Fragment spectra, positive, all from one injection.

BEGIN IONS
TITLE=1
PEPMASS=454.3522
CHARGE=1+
454.3524 100 C26H48NO5+ (precursor)
86.0965 88 C5H12N+
277.2158 79 C18H29O2+
436.3418 40 C26H46NO4+
408.3475 37 C25H46NO3+
132.1019 37 C6H14NO2+
81.0700 24 C6H9+
93.0699 22 C7H9+
107.0855 21 C8H11+
323.2577 18 C20H35O3+
END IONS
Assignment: Likely formula C26H47NO5 ([M+H]+, ion C26H48NO5+). RT = 11.4 min

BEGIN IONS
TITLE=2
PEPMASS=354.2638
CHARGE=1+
154.1227 100 C9H16NO+
172.1332 46 C9H18NO2+
196.1332 37 C11H18NO2+
354.2643 20 C20H36NO4+ (precursor)
294.2421 15 C18H32NO2+
109.1012 15 C8H13+
277.2159 11 C18H29O2+
137.0961 10 C9H13O+
214.1437 9 C11H20NO3+
81.0700 7 C6H9+
END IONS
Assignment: The ion is C20H36NO4+. RT = 11.4 min

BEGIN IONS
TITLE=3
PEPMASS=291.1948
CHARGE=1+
291.1950 100 C18H27O3+ (precursor)
107.0492 52 C7H7O+
273.1847 29 C18H25O2+
135.0804 25 C9H11O+
149.0963 24 C10H13O+
93.0699 23 C7H9+
119.0856 22 C9H11+
95.0856 22 C7H11+
79.0544 20 C6H7+
107.0856 16 C8H11+
END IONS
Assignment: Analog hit: FA 18:4 | [M+H]+ | delta +13.9793 | +O -H2. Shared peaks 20, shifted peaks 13. Formula C18H26O3, [M+H]+. Reads as CH2 oxidized to a carbonyl. Treat the relationship as a lead only. RT = 11.4 min

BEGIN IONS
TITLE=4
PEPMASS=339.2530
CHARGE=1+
275.2003 100 C18H27O2+
293.2105 78 C18H29O3+
71.0858 71 C5H11+
99.0804 52 C6H11O+
109.1012 43 C8H13+
339.2533 41 C20H35O4+ (precursor)
173.1175 36 C9H17O3+
151.1118 35 C10H15O+
81.0700 35 C6H9+
95.0855 25 C7H11+
END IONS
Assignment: Likely formula C20H34O4 ([M+H]+, ion C20H35O4+). Class: Fatty Acyls. RT = 11.4 min

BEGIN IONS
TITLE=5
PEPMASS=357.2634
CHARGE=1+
293.2106 100 C18H29O3+
71.0858 57 C5H11+
99.0804 57 C6H11O+
151.1118 48 C10H15O+
195.1380 46 C12H19O2+
155.1067 30 C9H15O2+
95.0855 29 C7H11+
275.2001 24 C18H27O2+
81.0700 21 C6H9+
93.0700 20 C7H9+
END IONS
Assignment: Likely formula C20H36O5 ([M+H]+, ion C20H37O5+). RT = 11.4 min

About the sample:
Species: Solanum lycopersicum
MS platform: Q Exactive
Time: 48h
Extract: methanol-water (1:1)
Material: Seedling
Method: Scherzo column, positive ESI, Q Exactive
Data set: Tomato Endophyte Positive Mode
